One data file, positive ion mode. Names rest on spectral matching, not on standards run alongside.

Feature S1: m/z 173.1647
156.1384;999 (C9H18NO+ loss of NH3) / 72.0811;451 (C4H10N+) / 148.9771;364 / 150.0142;356 / 173.1650;265 (precursor) / 122.0191;169 / 137.0596;150 / 130.9664;144 / 157.1422;108 / 109.0649;105 / 85.0649;87 (C5H9O+ loss of C4H12N2) / 125.9611;81 / 84.0809;79 (C5H10N+ loss of C4H11NO) / 57.0704;76 (C4H9+) / 114.0914;75 (C6H12NO+ loss of C3H9N) / 86.0962;74 (C5H12N+ loss of C4H9NO) / 132.0034;70 / 89.9398;68 / 107.9504;65 / 70.0655;60 (C4H8N+) / 84.9598;60 / 113.0232;57 / 127.0750;55 / 114.0548;52 / 81.0699;51 (C6H9+ loss of C3H12N2O) / 130.0613;47 / 111.0440;47 / 56.9653;45
Identity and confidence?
C9H21N2O+; most likely C9H20N2O as [M+H]+. No structure assigned. Estimated probability 0.98. Retention 0.8 min.

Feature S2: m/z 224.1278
108.0443;999 (C6H6NO+) / 224.1276;539 (precursor) / 178.0498;422 / 178.0858;320 (C10H12NO2+ loss of C2H6O) / 120.0806;305 (C8H10N+) / 206.0448;249 / 165.0544;242 (C9H9O3+ loss of C3H9N) / 87.0441;211 (C4H7O2+) / 137.1073;182 / 93.0699;170 (C7H9+) / 121.0647;132 (C8H9O+) / 84.0809;123 (C5H10N+) / 132.0808;111 (C9H10N+ loss of C3H8O3) / 80.0497;101 (C5H6N+) / 160.0392;95 / 180.0657;94 (C9H10NO3+ loss of C3H8) / 58.0656;92 (C3H8N+) / 207.1128;92 / 123.0916;79 / 70.0654;74 (C4H8N+) / 109.0477;73 / 150.0911;66 (C9H12NO+ loss of C3H6O2) / 155.9746;63 / 150.0548;55 (C8H8NO2+ loss of C4H10O) / 162.0550;53 (C9H8NO2+ loss of C3H10O) / 79.0543;50 (C6H7+) / 179.0525;49 / 123.0438;48 (C7H7O2+)
What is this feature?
Ion formula C12H18NO3+; adduct and structure open. Estimated probability 1.00. Retention 0.7 min.

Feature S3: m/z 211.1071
211.1063;999 (precursor) / 140.0705;912 (C7H10NO2+ loss of C3H5NO) / 84.0808;594 (C5H10N+) / 124.0758;542 (C7H10NO+ loss of C3H5NO2) / 70.0654;508 (C4H8N+) / 87.0442;503 (C4H7O2+) / 126.0548;449 (C6H8NO2+ loss of C4H7NO) / 193.0966;441 (C10H13N2O2+ loss of H2O) / 166.0861;440 (C9H12NO2+ loss of CH3NO) / 126.0219;432 / 184.0422;419 / 194.0449;356 / 166.0497;325 (C8H8NO3+ loss of C2H7N) / 120.0809;308 (C8H10N+ loss of C2H5NO3) / 194.0807;295 (C10H12NO3+ loss of NH3) / 56.9653;286 / 165.1023;277 (C9H13N2O+ loss of CH2O2) / 164.0701;253 (C9H10NO2+ loss of CH5NO) / 164.0823;246 / 167.0703;226 (C9H11O3+ loss of CH4N2) / 151.0387;221 (C8H7O3+ loss of C2H8N2) / 152.0710;191 (C8H10NO2+ loss of C2H5NO) / 72.0812;186 (C4H10N+) / 184.0254;175 / 175.0864;117 (C10H11N2O+ loss of 2 H2O) / 182.0811;116 (C9H12NO3+ loss of CH3N) / 136.0755;115 (C8H10NO+ loss of C2H5NO2) / 86.0964;113 (C5H12N+)
What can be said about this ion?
C10H15N2O3+; most likely C10H14N2O3 as [M+H]+. No structure assigned. Estimated probability 0.91. Retention 0.7 min.

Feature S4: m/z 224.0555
108.0443;999 (C6H6NO+) / 178.0499;356 (C9H8NO3+ loss of CH2O2) / 206.0448;240 (C10H8NO4+ loss of H2O) / 120.0807;212 / 165.0547;118 (C9H9O3+ loss of CHNO2) / 160.0393;104 (C9H6NO2+ loss of CH2O2 + H2O) / 80.0497;102 (C5H6N+) / 109.0477;70 / 93.0699;69 (C7H9+) / 87.0441;57 (C4H7O2+) / 137.1074;48 / 121.0648;47 (C8H9O+) / 180.0656;42 (C9H10NO3+ loss of CO2) / 58.0656;41 / 123.0439;40 / 84.0809;39 / 136.0390;36 / 207.0484;32
Which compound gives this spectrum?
C10H10NO5+; most likely C10H9NO5 as [M+H]+. No structure assigned. Estimated probability 0.73. Retention 0.7 min.
Ranked candidates for C10H9NO5 [M+H]+: 9% O=Cc1ccc2n1C(CC(=O)O)C(=O)OC2 (in silico) | 4% O=C1C=CC(=NC(CC(=O)O)C(=O)O)C=C1 (in silico) | 87% other

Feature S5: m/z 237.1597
220.1330;999 (C13H18NO2+ loss of NH3) / 120.0808;914 (C8H10N+) / 72.0811;664 (C4H10N+) / 192.1017;602 (C11H14NO2+ loss of C2H7N) / 237.1595;576 (precursor) / 132.0808;456 (C9H10N+) / 107.0491;367 (C7H7O+) / 192.0656;225 / 86.0966;223 (C5H12N+) / 149.0597;222 (C9H9O2+ loss of C4H12N2) / 178.0859;218 (C10H12NO2+ loss of C3H9N) / 70.0291;189 (C3H4NO+) / 213.9229;188 / 84.0808;175 (C5H10N+) / 221.1370;159 / 219.1125;117 / 174.0916;116 (C11H12NO+ loss of C2H9NO) / 70.0656;99 (C4H8N+) / 121.0842;94 / 198.1243;90 / 152.0699;67 (C8H10NO2+ loss of C5H11N) / 74.0239;60 (C2H4NO2+) / 174.0546;53 / 130.0860;50 (C6H12NO2+) / 55.9348;48 / 220.0970;48 / 146.0960;48 (C10H12N+ loss of C3H9NO2) / 201.9225;47
What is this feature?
Ion formula C13H21N2O2+; adduct and structure open. Estimated probability 0.99. Retention 0.7 min.

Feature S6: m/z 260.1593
86.0965;999 (C5H12N+) / 242.1501;946 (C11H20N3O3+ loss of H2O) / 197.1284;710 (C10H17N2O2+ loss of CH5NO2) / 84.0445;477 (C4H6NO+) / 243.1328;438 (C11H19N2O4+ loss of NH3) / 132.1018;412 (C6H14NO2+) / 83.0605;342 (C4H7N2+) / 84.0809;252 (C5H10N+) / 143.1177;195 (C7H15N2O+) / 70.0654;188 (C4H8N+) / 129.0658;161 (C5H9N2O2+) / 196.1449;141 (C10H18N3O+ loss of CH2O2 + H2O) / 130.0498;131 (C5H8NO3+) / 214.1070;120 (C10H16NO4+ loss of CH6N2) / 96.0445;117 (C5H6NO+) / 72.0810;106 (C4H10N+) / 214.1435;101 / 129.1020;94 (C6H13N2O+) / 243.1539;80 / 130.0862;77 (C6H12NO2+) / 116.0708;76 (C5H10NO2+) / 147.1128;74 (C6H15N2O2+) / 215.1391;73 (C10H19N2O3+ loss of CH3NO) / 156.1020;73 (C8H14NO2+) / 57.0704;67 (C4H9+) / 101.0710;67 (C4H9N2O+) / 100.0756;61 (C5H10NO+) / 198.1314;61
Identity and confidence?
C11H22N3O4+; most likely C11H21N3O4 as [M+H]+. No structure assigned. Likely class: Carboxylic acids and derivatives. Estimated probability 0.96. Retention 0.6 min.
Ranked candidates for C11H21N3O4 [M+H]+: 10% Gln-Ile, CCC(C)C(NC(=O)C(N)CCC(N)=O)C(=O)O | 6% Gln-Leu, CC(C)CC(NC(=O)C(N)CCC(N)=O)C(=O)O | 84% other

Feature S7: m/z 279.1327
116.0706;999 (C5H10NO2+ (*N1CCCC1C(=O)O)) / 136.0757;980 (C8H10NO+ tyrosine immonium) / 279.1328;467 (precursor) / 70.0654;203 (C4H8N+ pyrrolinium (proline/pyrrolidine immonium)) / 84.0809;180 (C5H10N+) / 132.0654;146 / 120.0807;145 (C8H10N+ phenylalanine immonium) / 137.0794;69 / 72.0809;59 (C4H10N+) / 119.0493;58 (C8H7O+) / 117.0742;54 / 262.1079;47 (C14H16NO4+ loss of NH3) / 150.1277;46 / 114.0549;44 (C5H8NO2+ (*N1CCCC1C(=O)O)) / 147.0441;42 (C9H7O2+) / 86.0964;39 (C5H12N+) / 130.0862;39 / 176.0708;34 / 204.0435;31
Best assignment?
C14H18N2O4, seen as [M+H]+. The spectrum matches tyrosyl-proline, NC(Cc1ccc(O)cc1)C(=O)N1CCCC1C(=O)O (MSI level 2). No standard was run, so an isomer is possible. Retention 0.7 min.

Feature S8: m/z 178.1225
178.1226;999 (precursor) / 119.0491;462 (C8H7O+ loss of C3H9N) / 58.0656;209 (C3H8N+) / 91.0542;109 (C7H7+ loss of C4H9NO) / 120.0524;42 / 128.9507;33 / 146.9612;19 / 59.0735;19 / 135.9453;16
Best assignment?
Ion formula C11H16NO+; adduct and structure open. May be an in-source fragment. Estimated probability 1.00. Retention 1.0 min.

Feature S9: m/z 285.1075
208.0605;999 (C10H10NO4+ loss of C2H7NO2) / 250.0707;793 (C12H12NO5+ loss of H2O + NH3) / 180.0655;461 (C9H10NO3+) / 225.0869;420 (C10H13N2O4+ loss of C2H4O2) / 232.0603;352 (C12H10NO4+ loss of 2 H2O + NH3) / 182.0811;348 (C9H12NO3+) / 222.0762;332 (C11H12NO4+ loss of CH5NO2) / 84.0809;285 (C5H10N+) / 207.0764;214 (C10H11N2O3+ loss of C2H6O3) / 136.0757;159 (C8H10NO+) / 70.0654;145 (C4H8N+) / 209.0639;135 / 251.0744;132 / 156.0806;125 (C11H10N+) / 116.0706;120 (C5H10NO2+) / 130.0862;110 (C6H12NO2+) / 152.0703;77 (C8H10NO2+) / 161.0708;65 (C9H9N2O+) / 72.0810;62 (C4H10N+) / 181.0687;58 / 226.0904;56 / 178.0863;52 (C10H12NO2+) / 223.0803;50 / 268.0813;49 (C12H14NO6+ loss of NH3) / 233.0627;48 / 86.0966;45 (C5H12N+) / 249.0862;45 (C12H13N2O4+ loss of 2 H2O) / 188.0703;43 (C11H10NO2+ loss of CH7NO4)
Identity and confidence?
Ion formula C12H17N2O6+; adduct and structure open. Estimated probability 0.99. Retention 0.7 min.

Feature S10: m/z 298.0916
298.0916;999 (precursor) / 192.0290;594 (C9H6NO4+) / 262.0706;522 (C13H12NO5+ loss of 2 H2O) / 222.0763;235 (C11H12NO4+ loss of C2H4O3) / 244.0603;193 (C13H10NO4+ loss of 3 H2O) / 264.0864;192 / 232.0609;187 (C12H10NO4+ loss of CH6O3) / 218.0450;140 (C11H8NO4+ loss of C2H8O3) / 84.0809;120 (C5H10N+) / 221.0920;112 / 194.0811;110 (C10H12NO3+) / 246.0758;105 / 70.0655;90 (C4H8N+) / 239.1020;85 / 280.0818;81 (C13H14NO6+ loss of H2O) / 263.0750;74 / 178.0861;70 (C10H12NO2+) / 192.1007;69 (C11H14NO2+) / 216.0660;61 (C12H10NO3+ loss of CH6O4) / 193.0326;58 / 236.0918;54 (C12H14NO4+ loss of CH2O3) / 86.0966;49 (C5H12N+) / 116.0703;47 (C5H10NO2+) / 205.0494;43 (C11H9O4+ loss of C2H7NO3) / 87.0440;41 (C4H7O2+) / 122.0711;37 / 130.0862;31 (C6H12NO2+) / 72.0811;30 (C4H10N+)
Annotation?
C13H16NO7+; most likely C13H15NO7 as [M+H]+. No structure assigned. Estimated probability 0.86. Retention 0.8 min.

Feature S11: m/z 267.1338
267.1333;999 (precursor) / 206.1174;681 (C12H16NO2+ loss of CH3NO2) / 123.0439;651 (C7H7O2+) / 165.0547;324 (C9H9O3+) / 181.0973;259 (C9H13N2O2+ loss of C4H6O2) / 84.0810;240 (C5H10N+) / 70.0654;219 (C4H8N+) / 87.0441;215 (C4H7O2+) / 86.0965;155 (C5H12N+) / 107.0491;153 (C7H7O+) / 140.0705;110 (C7H10NO2+) / 202.0495;109 / 72.0811;104 (C4H10N+) / 208.0604;97 (C10H10NO4+ loss of C3H9N) / 220.0600;87 / 122.0709;81 / 250.0702;79 / 250.1084;76 (C13H16NO4+ loss of NH3) / 154.0972;75 / 136.0756;74 (C8H10NO+) / 110.0712;68 / 180.0653;68 (C9H10NO3+ loss of C4H9NO) / 114.0663;66 / 230.0446;41 / 149.0598;40 (C9H9O2+) / 120.0807;39 (C8H10N+) / 222.0764;38 (C11H12NO4+ loss of C2H7N) / 224.1282;38 (C12H18NO3+ loss of HNCO)
Identity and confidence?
C13H19N2O4+; most likely C13H18N2O4 as [M+H]+. No structure assigned. Likely class: Carboxylic acids and derivatives. Estimated probability 0.80. Retention 0.7 min.
Ranked candidates for C13H18N2O4 [M+H]+: 44% 2-(4-aminobutanoylamino)-3-(4-hydroxyphenyl)propanoic acid, NCCCC(=O)NC(Cc1ccc(O)cc1)C(=O)O | 10% CC(CC(N)=O)NC(Cc1ccc(O)cc1)C(=O)O | 46% other

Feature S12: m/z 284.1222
249.0866;999 (C12H13N2O4+ loss of H2O + NH3) / 203.0817;344 (C11H11N2O2+ loss of CH7NO3) / 84.0808;284 (C5H10N+) / 267.0975;222 (C12H15N2O5+ loss of NH3) / 70.0654;207 (C4H8N+) / 208.0599;188 (C10H10NO4+ loss of C2H8N2O) / 284.1221;144 (precursor) / 138.0186;130 (C6H4NO3+) / 221.0920;127 (C11H13N2O3+ loss of CH5NO2) / 268.0446;125 / 242.0338;118 / 241.1179;117 (C11H17N2O4+ loss of HNCO) / 182.0807;99 (C9H12NO3+) / 180.0653;94 (C9H10NO3+) / 72.0810;91 (C4H10N+) / 225.0866;90 (C10H13N2O4+ loss of C2H5NO) / 250.0905;88 / 110.0712;88 (C5H8N3+) / 130.0863;86 (C6H12NO2+) / 152.0705;85 (C8H10NO2+) / 250.0700;83 / 195.1122;83 (C10H15N2O2+ loss of C2H3NO3) / 116.0704;82 (C5H10NO2+) / 206.0443;74 (C10H8NO4+ loss of C2H10N2O) / 134.0962;50 (C9H12N+) / 222.0753;46 (C11H12NO4+ loss of CH6N2O) / 95.0857;45 (C7H11+) / 188.0705;45 (C11H10NO2+ loss of CH8N2O3)
Best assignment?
Ion formula C12H18N3O5+; adduct and structure open. Estimated probability 0.99. Retention 0.9 min.

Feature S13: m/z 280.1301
120.0808;999 (C8H10N+ phenylalanine immonium) / 200.0705;966 (C12H10NO2+ loss of CH8N2O2) / 246.0754;607 / 175.0867;553 (C10H11N2O+) / 86.0965;526 (C5H12N+) / 221.0926;453 (C11H13N2O3+ (*C(N)C(=O)NC(Cc1ccccc1)C(=O)O)) / 87.0552;380 (C3H7N2O+) / 166.0859;341 (C9H12NO2+ (*NC(Cc1ccccc1)C(=O)O)) / 132.0656;281 / 84.0807;278 (C5H10N+) / 70.0655;262 (C4H8N+) / 263.1021;253 (C13H15N2O4+ loss of NH3) / 177.1022;250 (C10H13N2O+) / 91.0544;181 (C7H7+ benzyl/tropylium) / 72.0811;148 (C4H10N+) / 136.0869;143 (C7H10N3+) / 116.0709;139 / 70.0291;128 (C3H4NO+) / 81.0702;126 / 234.1237;124 (C12H16N3O2+ loss of CH2O2) / 130.0651;122 (C9H8N+) / 130.0863;120 (C6H12NO2+) / 217.0972;109 (C12H13N2O2+ loss of CH5NO2) / 87.0440;103 / 149.0230;101 (C8H5O3+) / 201.0733;94 / 99.0803;94 / 165.0543;93
Annotation?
[M+H]+, C13H17N3O4, NC(=O)CC(N)C(=O)NC(Cc1ccccc1)C(=O)O, asparaginyl-phenylalanine [level 2]. Retention 0.9 min.

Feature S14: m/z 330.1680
70.0654;999 (C4H8N+) / 185.0920;638 (C8H13N2O3+) / 84.0809;384 (C5H10N+) / 215.1391;243 (C10H19N2O3+) / 86.0966;192 (C5H12N+) / 72.0811;190 (C4H10N+) / 213.0870;177 (C9H13N2O4+) / 167.0818;154 (C8H11N2O2+) / 330.1664;150 (precursor) / 116.0704;141 (C5H10NO2+) / 130.0863;100 (C6H12NO2+) / 114.0661;96 (C4H8N3O+) / 139.0864;91 (C7H11N2O+) / 110.0711;87 (C5H8N3+) / 129.1021;82 (C6H13N2O+) / 100.0756;82 (C5H10NO+) / 284.1598;41 (C13H22N3O4+ loss of CH2O2) / 114.0912;40 (C6H12NO+) / 187.1078;37 / 199.1443;35 / 239.1390;34 / 188.1757;33 / 134.0960;32
What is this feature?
C14H24N3O6+; most likely C14H23N3O6 as [M+H]+. No structure assigned. Estimated probability 0.99. Retention 0.7 min.

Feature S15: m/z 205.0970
188.0705;999 (C11H10NO2+ loss of NH3) / 146.0600;777 (C9H8NO+ loss of C2H5NO) / 189.0739;148 / 144.0808;113 (C10H10N+ loss of CH3NO2) / 159.0918;85 (C10H11N2+ loss of CH2O2) / 118.0650;80 (C8H8N+ loss of C3H5NO2) / 147.0634;77 / 132.0807;47 (C9H10N+ loss of C2H3NO2) / 170.0600;42 (C11H8NO+ loss of H2O + NH3)
What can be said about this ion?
Tryptophan, C11H12N2O2, [M+H]+, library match (level 2). SMILES NC(Cc1c[nH]c2ccccc12)C(=O)O The isomer O=C(O)CNCc1c[nH]c2ccccc12 fits about as well. Retention 1.0 min.

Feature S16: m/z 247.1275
86.0965;999 (C5H12N+) / 201.1231;609 (C9H17N2O3+ loss of CH2O2) / 132.1018;381 (C6H14NO2+) / 70.0654;370 (C4H8N+) / 230.1034;338 (C10H16NO5+ loss of NH3) / 70.0290;272 (C3H4NO+) / 112.0869;199 / 247.1286;147 (precursor) / 74.0239;133 (C2H4NO2+) / 124.0869;98 / 155.1178;69 (C8H15N2O+ loss of C2H4O4) / 215.0805;65 / 217.0956;65 / 88.0393;62 (C3H6NO2+) / 202.1256;61 / 84.0809;61 (C5H10N+) / 200.1642;50 / 87.0996;47 / 184.0969;35 / 218.1038;34 / 229.1180;31 / 134.0809;31
What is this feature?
C10H19N2O5+; most likely C10H18N2O5 as [M+H]+. No structure assigned. Estimated probability 0.94. Retention 1.0 min.
Ranked candidates for C10H18N2O5 [M+H]+: 43% beta-Aspartylleucine, CC(C)CC(NC(=O)CC(N)C(=O)O)C(=O)O | 3% Asp-Ile, CCC(C)C(NC(=O)C(N)CC(=O)O)C(=O)O | 54% other

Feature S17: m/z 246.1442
166.0863;999 (C9H12NO2+ loss of CH8N2O2) / 212.0916;906 / 116.0706;659 (C5H10NO2+) / 141.1021;601 (C7H13N2O+) / 86.0965;596 (C5H12N+) / 229.1181;542 (C10H17N2O4+ loss of NH3) / 187.1075;526 (C8H15N2O3+ loss of C2H5NO) / 87.0554;511 (C3H7N2O+) / 183.1127;445 (C9H15N2O2+ loss of CH5NO2) / 70.0655;332 (C4H8N+) / 132.1020;317 (C6H14NO2+) / 104.0528;252 / 200.1401;230 (C9H18N3O2+ loss of CH2O2) / 69.0702;219 (C5H9+) / 84.0809;214 (C5H10N+) / 84.0446;213 (C4H6NO+) / 72.0810;211 (C4H10N+) / 201.1232;205 (C9H17N2O3+ loss of CH3NO) / 110.0235;199 (C5H4NO2+) / 124.0871;165 (C6H10N3+) / 118.0862;146 (C5H12NO2+) / 200.0913;136 (C9H14NO4+ loss of CH6N2) / 56.0500;134 (C3H6N+) / 155.1176;126 (C8H15N2O+ loss of C2H5NO3) / 213.0951;125 / 164.1303;119 / 70.0292;118 (C3H4NO+) / 88.0393;101 (C3H6NO2+)
What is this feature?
Ion formula C10H20N3O4+; adduct and structure open. Estimated probability 1.00. Retention 0.7 min.

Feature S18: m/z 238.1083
192.1017;999 (C11H14NO2+ loss of CH2O2) / 238.1060;390 (precursor) / 146.0964;388 (C10H12N+ loss of C2H4O4) / 102.0913;383 (C5H12NO+) / 120.0808;316 (C8H10N+) / 84.0809;282 (C5H10N+) / 58.0656;200 (C3H8N+) / 70.0654;156 (C4H8N+) / 86.0965;155 (C5H12N+) / 72.0810;142 (C4H10N+) / 220.0969;127 (C12H14NO3+ loss of H2O) / 193.1064;123 / 195.1126;107 / 150.0548;105 (C8H8NO2+ loss of C4H8O2) / 178.0854;94 (C10H12NO2+ loss of C2H4O2) / 213.9227;86 / 194.0805;79 (C10H12NO3+ loss of C2H4O) / 175.1218;78 / 87.0437;77 (C4H7O2+) / 132.0801;70 (C9H10N+) / 89.0595;58 (C4H9O2+) / 152.0700;56 (C8H10NO2+ loss of C4H6O2) / 176.0700;55 (C10H10NO2+ loss of C2H6O2) / 136.0750;54 (C8H10NO+) / 191.1173;53 / 174.0548;50 (C10H8NO2+ loss of C2H8O2) / 221.1282;48 / 70.0288;46 (C3H4NO+)
Which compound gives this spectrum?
C12H16NO4+; most likely C12H15NO4 as [M+H]+. No structure assigned. Estimated probability 0.96. Retention 0.6 min.

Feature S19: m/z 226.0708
226.0710;999 (precursor) / 180.0654;876 (C9H10NO3+ loss of CH2O2) / 136.0757;731 (C8H10NO+ loss of C2H2O4) / 70.0654;569 (C4H8N+) / 182.0812;394 (C9H12NO3+ loss of CO2) / 165.0545;338 (C9H9O3+ loss of CH3NO2) / 152.0708;326 (C8H10NO2+ loss of C2H2O3) / 208.0603;264 (C10H10NO4+ loss of H2O) / 84.0809;200 / 137.0708;176 / 94.0650;159 (C6H8N+) / 90.9766;146 / 184.9693;146 / 123.0437;129 (C7H7O2+) / 209.1282;119 / 125.0709;117 / 120.0804;116 (C8H10N+) / 181.0700;59 / 166.0482;56 / 140.0703;53 (C7H10NO2+ loss of C3H2O3) / 116.0705;51 / 119.0490;50 (C8H7O+) / 94.0288;48 (C5H4NO+) / 137.0799;48 / 162.0550;47 (C9H8NO2+ loss of CH2O2 + H2O) / 147.0437;47 (C9H7O2+ loss of CH5NO3) / 93.0698;45 (C7H9+) / 126.0546;44 (C6H8NO2+)
What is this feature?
C10H12NO5+; most likely C10H11NO5 as [M+H]+. No structure assigned. Estimated probability 0.81. Retention 1.0 min.

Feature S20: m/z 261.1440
70.0654;999 (C4H8N+) / 86.0966;561 (C5H12N+) / 132.1017;419 (C6H14NO2+) / 197.1284;341 (C10H17N2O2+ loss of CH2O2 + H2O) / 243.1332;307 (C11H19N2O4+ loss of H2O) / 84.0445;289 (C4H6NO+) / 84.0809;271 (C5H10N+) / 57.0704;206 (C4H9+) / 72.0810;206 (C4H10N+) / 81.0336;205 (C5H5O+) / 116.0705;155 (C5H10NO2+) / 242.0328;123 / 120.0806;118 (C8H10N+) / 102.0549;94 (C4H8NO2+) / 86.0601;91 (C4H8NO+) / 118.0865;63 (C5H12NO2+) / 129.1024;56 (C6H13N2O+) / 101.0710;56 (C4H9N2O+) / 238.9757;50 / 129.0659;46 (C5H9N2O2+) / 216.0321;46 / 130.0866;45 (C6H12NO2+) / 95.0604;42 (C5H7N2+) / 233.0915;42 / 198.1310;40 / 121.0643;38 / 88.0392;36 / 205.1220;34
What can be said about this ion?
C11H21N2O5+; most likely C11H20N2O5 as [M+H]+. No structure assigned. Estimated probability 0.99. Retention 0.8 min.
Ranked candidates for C11H20N2O5 [M+H]+: 6% Glu-Leu, CC(C)CC(NC(=O)C(N)CCC(=O)O)C(=O)O | 6% glutamylisoleucine, CCC(C)C(NC(=O)C(N)CCC(=O)O)C(=O)O | 88% other

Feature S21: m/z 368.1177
252.0725;999 (C9H10N5O4+) / 84.0808;238 (C5H10N+) / 70.0655;227 (C4H8N+) / 116.0704;154 (C5H10NO2+) / 110.0712;146 (C5H8N3+) / 140.0680;125 / 162.0770;117 / 230.0819;104 / 253.0753;70 / 188.0706;69 (C11H10NO2+) / 192.0510;67 / 72.0810;63 (C4H10N+) / 206.0674;62 (C8H8N5O2+) / 234.0616;62 / 229.0970;58 (C13H13N2O2+) / 209.1391;57 / 136.0617;56 (C5H6N5+) / 252.0973;54 (C11H14N3O4+) / 130.0865;50 (C6H12NO2+) / 88.0393;46 (C3H6NO2+) / 120.0809;46 (C8H10N+) / 276.1465;45 / 86.0965;43 (C5H12N+) / 146.0593;43 (C9H8NO+) / 122.0714;39 / 117.0548;36 / 332.1169;36 / 60.0448;35
Which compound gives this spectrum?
C14H18N5O7+; most likely C14H17N5O7 as [M+H]+. No structure assigned. Likely class: Purine nucleosides. Estimated probability 0.94. Retention 0.9 min.
Ranked candidates for C14H17N5O7 [M+H]+: 22% O=C(O)CC(Nc1ncnc2c1ncn2C1CC(O)C(CO)O1)C(=O)O (in silico) | 78% other

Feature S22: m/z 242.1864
70.0654;999 (C4H8N+) / 225.1595;951 (C12H21N2O2+ loss of NH3) / 116.0705;885 (C5H10NO2+) / 242.1860;767 (precursor) / 86.0965;579 (C5H12N+) / 84.0809;531 (C5H10N+) / 98.0963;466 (C6H12N+) / 165.0911;398 / 141.1021;233 (C7H13N2O+) / 197.1281;215 (C10H17N2O2+ loss of C2H7N) / 126.1278;202 (C8H16N+) / 129.1020;194 (C6H13N2O+) / 123.0440;191 (C7H7O2+) / 111.0440;165 (C6H7O2+) / 153.0659;165 / 110.0712;155 (C5H8N3+) / 72.0810;101 (C4H10N+) / 140.0704;101 (C7H10NO2+) / 207.1021;94 / 69.0702;93 (C5H9+) / 107.0491;93 (C7H7O+) / 171.0766;88 / 197.1653;87 (C11H21N2O+ loss of CH3NO) / 133.0648;85 (C9H9O+) / 226.0348;85 / 226.1633;76 / 82.0654;75 (C5H8N+) / 84.0443;74 (C4H6NO+)
Which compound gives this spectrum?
Tentative composition C12H24N3O2+. Estimated probability 0.57. Retention 0.9 min.

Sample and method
Sample origin: Mus musculus
Mass spectrometer: Q Exactive
Study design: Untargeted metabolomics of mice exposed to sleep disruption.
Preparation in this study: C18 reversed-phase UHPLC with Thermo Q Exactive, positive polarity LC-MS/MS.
This injection: strain: C57BL/6N; method: C18 reversed-phase UHPLC, positive mode, Q Exactive; treatment: sleep disruption (group not specified)
Study: ONR MouseStudy
